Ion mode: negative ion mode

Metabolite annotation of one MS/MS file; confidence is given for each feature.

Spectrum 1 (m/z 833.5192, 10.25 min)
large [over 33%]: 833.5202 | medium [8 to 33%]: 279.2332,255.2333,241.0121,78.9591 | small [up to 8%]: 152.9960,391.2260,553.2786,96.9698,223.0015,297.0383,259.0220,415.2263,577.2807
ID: Fragments: 391.2260 C19H36O6P-, 279.2332 C18H31O2-, 255.2333 C16H31O2-, 241.0121 C6H10O8P-, 152.9960 C3H6O5P-, 78.9591 O3P-. PI 16:0_18:2, C43H79O13P, [M-H]-; phosphatidylinositol by its class-specific fragments. Double-bond positions are not determined.

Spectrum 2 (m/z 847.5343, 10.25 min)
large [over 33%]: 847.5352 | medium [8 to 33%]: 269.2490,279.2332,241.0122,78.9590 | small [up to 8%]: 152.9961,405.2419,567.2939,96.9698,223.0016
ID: Fragment formulas: 279.2332 C18H31O2-, 269.2490 C17H33O2-, 241.0122 C6H10O8P-, 78.9590 O3P-. Fragments are those of a phosphatidylinositol. Mass fits PI 17:0_18:2, C44H81O13P, as [M-H]-.

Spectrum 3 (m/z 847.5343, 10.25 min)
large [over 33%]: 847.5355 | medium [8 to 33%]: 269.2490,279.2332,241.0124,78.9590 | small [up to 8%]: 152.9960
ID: Fragments: 279.2332 C18H31O2-, 269.2490 C17H33O2-, 241.0124 C6H10O8P-, 152.9960 C3H6O5P-, 78.9590 O3P-. Lipid: PI 17:0_18:2 (C44H81O13P, [M-H]-).

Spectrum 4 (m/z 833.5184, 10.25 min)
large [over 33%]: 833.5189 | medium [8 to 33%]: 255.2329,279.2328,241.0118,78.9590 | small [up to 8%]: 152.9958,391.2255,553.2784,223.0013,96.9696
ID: Peaks explained: 279.2328 C18H31O2-, 255.2329 C16H31O2-, 241.0118 C6H10O8P-, 78.9590 O3P-. phosphatidylinositol; PI 16:0_18:2; C43H79O13P; [M-H]-.

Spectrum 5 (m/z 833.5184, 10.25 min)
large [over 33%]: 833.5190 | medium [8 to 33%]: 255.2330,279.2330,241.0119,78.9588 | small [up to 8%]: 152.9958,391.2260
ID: Fragments: 279.2330 C18H31O2-, 255.2330 C16H31O2-, 241.0119 C6H10O8P-. Head-group and chain ions give phosphatidylinositol: PI 16:0_18:2, C43H79O13P, [M-H]-. Chain lengths come from the fragments; sn-positions and double-bond positions are open.

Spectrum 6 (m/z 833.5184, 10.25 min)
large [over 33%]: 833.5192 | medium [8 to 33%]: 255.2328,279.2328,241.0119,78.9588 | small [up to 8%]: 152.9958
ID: Fragments: 279.2328 C18H31O2-, 255.2328 C16H31O2-. Lipid: PI 16:0_18:2 (C43H79O13P, [M-H]-).

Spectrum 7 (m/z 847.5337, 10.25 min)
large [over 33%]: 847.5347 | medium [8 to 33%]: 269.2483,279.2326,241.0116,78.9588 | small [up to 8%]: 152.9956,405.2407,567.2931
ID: Assigned ions: 279.2326 C18H31O2-, 269.2483 C17H33O2-, 241.0116 C6H10O8P-, 78.9588 O3P-. Head-group and chain ions give phosphatidylinositol: PI 17:0_18:2, C44H81O13P, [M-H]-.

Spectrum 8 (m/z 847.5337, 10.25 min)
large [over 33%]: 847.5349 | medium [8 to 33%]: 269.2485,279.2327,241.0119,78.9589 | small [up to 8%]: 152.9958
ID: Peaks explained: 279.2327 C18H31O2-, 269.2485 C17H33O2-. [M-H]- of PI 17:0_18:2, C44H81O13P (rule-based lipid annotation). Chain lengths come from the fragments; sn-positions and double-bond positions are open.

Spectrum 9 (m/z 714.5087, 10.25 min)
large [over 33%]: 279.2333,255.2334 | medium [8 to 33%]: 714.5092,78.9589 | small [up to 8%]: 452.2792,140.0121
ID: Peaks explained: 279.2333 C18H31O2-, 255.2334 C16H31O2-, 78.9589 O3P-. Fragments are those of a phosphatidylethanolamine. Mass fits PE 16:0_18:2, C39H74NO8P, as [M-H]-. Double-bond positions are not determined.

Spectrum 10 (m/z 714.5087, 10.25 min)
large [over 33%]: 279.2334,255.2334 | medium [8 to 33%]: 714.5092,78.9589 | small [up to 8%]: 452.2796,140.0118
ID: Fragment formulas: 279.2334 C18H31O2-, 255.2334 C16H31O2-, 78.9589 O3P-. Lipid: PE 16:0_18:2 (C39H74NO8P, [M-H]-). Double-bond positions are not determined.

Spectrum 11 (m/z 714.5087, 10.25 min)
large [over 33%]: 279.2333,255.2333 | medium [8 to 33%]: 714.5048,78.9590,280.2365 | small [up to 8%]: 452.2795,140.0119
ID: Peaks explained: 279.2333 C18H31O2-, 255.2333 C16H31O2-, 78.9590 O3P-. Fragments are those of a phosphatidylethanolamine. Mass fits PE 16:0_18:2, C39H74NO8P, as [M-H]-.

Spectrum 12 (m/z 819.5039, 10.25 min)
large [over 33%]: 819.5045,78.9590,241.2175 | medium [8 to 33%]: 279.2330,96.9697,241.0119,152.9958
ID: Assigned ions: 279.2330 C18H31O2-, 241.2175 C15H29O2-, 96.9697 H2O4P-, 78.9590 O3P-. PI 15:0_18:2, C42H77O13P, [M-H]-; phosphatidylinositol by its class-specific fragments.

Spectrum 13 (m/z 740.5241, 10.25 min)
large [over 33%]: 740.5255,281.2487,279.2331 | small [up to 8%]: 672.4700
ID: Main product ions: 281.2487 C18H33O2-, 279.2331 C18H31O2-. C41H75NO8P-; most likely C41H76NO8P as [M-H]-. No structure assigned. Class: Glycerophospholipids. Estimated probability 0.99.

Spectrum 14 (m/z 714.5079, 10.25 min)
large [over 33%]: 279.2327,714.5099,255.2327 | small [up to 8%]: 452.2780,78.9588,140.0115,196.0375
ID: Fragments: 452.2780 C21H43NO7P-, 279.2327 C18H31O2-, 255.2327 C16H31O2-. Fragments are those of a phosphatidylethanolamine. Mass fits PE 16:0_18:2, C39H74NO8P, as [M-H]-.

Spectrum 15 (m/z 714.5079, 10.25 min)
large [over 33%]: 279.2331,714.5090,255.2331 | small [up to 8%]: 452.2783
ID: Main product ions: 452.2783 C21H43NO7P-, 279.2331 C18H31O2-, 255.2331 C16H31O2-. C39H73NO8P-; most likely C39H74NO8P as [M-H]-. No structure assigned. Class: Glycerophospholipids. Estimated probability 0.98.

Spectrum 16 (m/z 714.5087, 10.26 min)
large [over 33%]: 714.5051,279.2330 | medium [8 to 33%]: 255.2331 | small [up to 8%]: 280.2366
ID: Peaks explained: 279.2330 C18H31O2-, 255.2331 C16H31O2-. C39H73NO8P-; most likely C39H74NO8P as [M-H]-. No structure assigned. Class: Glycerophospholipids. Estimated probability 1.00.

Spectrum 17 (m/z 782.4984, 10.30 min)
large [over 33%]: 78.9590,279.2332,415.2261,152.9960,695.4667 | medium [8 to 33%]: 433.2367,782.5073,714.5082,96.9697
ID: Peaks explained: 279.2332 C18H31O2-, 78.9590 O3P-. Fragments are those of a phosphatidylserine. Mass fits PS 18:2_18:2, C42H74NO10P, as [M-H]-. Chain lengths come from the fragments; sn-positions and double-bond positions are open.

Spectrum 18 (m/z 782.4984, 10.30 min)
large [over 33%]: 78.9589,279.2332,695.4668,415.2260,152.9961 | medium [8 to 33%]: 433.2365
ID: Assigned ions: 695.4668 C39H68O8P-, 415.2260 C21H36O6P-, 279.2332 C18H31O2-, 78.9589 O3P-. Level 3: PS 18:2_18:2 | C42H74NO10P | [M-H]-.

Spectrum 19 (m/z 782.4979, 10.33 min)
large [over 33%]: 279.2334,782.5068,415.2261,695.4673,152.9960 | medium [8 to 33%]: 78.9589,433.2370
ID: Main product ions: 415.2261 C21H36O6P-, 279.2334 C18H31O2-. Lipid: PS 18:2_18:2 (C42H74NO10P, [M-H]-). Double-bond positions are not determined.

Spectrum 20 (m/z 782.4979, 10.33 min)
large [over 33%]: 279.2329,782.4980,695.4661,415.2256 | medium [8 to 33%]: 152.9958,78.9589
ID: Peaks explained: 695.4661 C39H68O8P-, 415.2256 C21H36O6P-, 279.2329 C18H31O2-, 152.9958 C3H6O5P-, 78.9589 O3P-. Head-group and chain ions give phosphatidylserine: PS 18:2_18:2, C42H74NO10P, [M-H]-. Chain lengths come from the fragments; sn-positions and double-bond positions are open.

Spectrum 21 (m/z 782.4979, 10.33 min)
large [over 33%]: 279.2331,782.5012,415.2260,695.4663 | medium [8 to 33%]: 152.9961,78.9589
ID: Fragment formulas: 695.4663 C39H68O8P-, 415.2260 C21H36O6P-, 279.2331 C18H31O2-, 152.9961 C3H6O5P-, 78.9589 O3P-. Lipid: PS 18:2_18:2 (C42H74NO10P, [M-H]-).

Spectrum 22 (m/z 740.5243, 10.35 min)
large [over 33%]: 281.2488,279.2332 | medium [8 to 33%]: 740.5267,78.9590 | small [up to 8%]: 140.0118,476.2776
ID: [M-H]- of PE 18:1_18:2, C41H76NO8P (rule-based lipid annotation). Chain lengths come from the fragments; sn-positions and double-bond positions are open.

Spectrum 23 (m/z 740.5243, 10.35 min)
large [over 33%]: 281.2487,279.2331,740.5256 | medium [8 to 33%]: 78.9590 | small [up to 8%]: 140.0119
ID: Assigned ions: 281.2487 C18H33O2-, 279.2331 C18H31O2-, 78.9590 O3P-. C41H75NO8P-; most likely C41H76NO8P as [M-H]-. No structure assigned. Class: Glycerophospholipids. Estimated probability 0.99.

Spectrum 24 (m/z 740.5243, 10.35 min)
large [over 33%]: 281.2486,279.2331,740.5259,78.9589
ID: Assigned ions: 281.2486 C18H33O2-, 279.2331 C18H31O2-, 78.9589 O3P-. C41H75NO8P-; most likely C41H76NO8P as [M-H]-. No structure assigned. Class: Glycerophospholipids. Estimated probability 0.99.

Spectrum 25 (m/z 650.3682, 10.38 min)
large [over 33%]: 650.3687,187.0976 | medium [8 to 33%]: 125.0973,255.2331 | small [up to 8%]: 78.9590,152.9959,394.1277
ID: Assigned ions: 255.2331 C16H31O2-, 187.0976 C9H15O4-, 125.0973 C8H13O-, 78.9590 O3P-. C31H57NO11P-; most likely C31H58NO11P as [M-H]-. No structure assigned. Class: Glycerophospholipids. Estimated probability 0.99.
Structure candidates for C31H58NO11P [M-H]-, most likely first: CCCCCCCCCCCCCCCC(=O)OCC(COP(=O)(O)OCCNC=O)OC(=O)CCCCCCCC(=O)O (in silico), p=0.19; not listed, p=0.81

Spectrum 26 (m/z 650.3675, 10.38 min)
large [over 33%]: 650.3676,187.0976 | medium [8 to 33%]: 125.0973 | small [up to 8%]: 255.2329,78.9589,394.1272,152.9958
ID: Assigned ions: 394.1272 C15H25NO9P-, 255.2329 C16H31O2-, 187.0976 C9H15O4-, 152.9958 C3H6O5P-, 125.0973 C8H13O-, 78.9589 O3P-. C31H57NO11P-; most likely C31H58NO11P as [M-H]-. No structure assigned. Class: Glycerophospholipids. Estimated probability 0.99.
Structure candidates for C31H58NO11P [M-H]-, most likely first: CCCCCCCCCCCCCCCC(=O)OCC(COP(=O)(O)OCCNC=O)OC(=O)CCCCCCCC(=O)O (in silico), p=0.19; not listed, p=0.81

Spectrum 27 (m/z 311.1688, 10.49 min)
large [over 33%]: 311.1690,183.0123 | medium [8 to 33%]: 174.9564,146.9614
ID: C17H27O3S-; most likely C17H28O3S as [M-H]-. No structure assigned. Class: Benzene and substituted derivatives. Estimated probability 0.99.
Structure candidates for C17H28O3S [M-H]-, most likely first: 4-undecan-3-ylbenzenesulfonic acid, CCCCCCCCC(CC)c1ccc(S(=O)(=O)O)cc1, p=0.12; 4-undecan-6-ylbenzenesulfonic acid, CCCCCC(CCCCC)c1ccc(S(=O)(=O)O)cc1, p=0.11; 4-undecan-2-ylbenzenesulfonic acid, CCCCCCCCCC(C)c1ccc(S(=O)(=O)O)cc1, p=0.06; C11-LAS, CCCCCCC(CCCC)c1ccc(S(=O)(=O)O)cc1, p=0.05; not listed, p=0.66
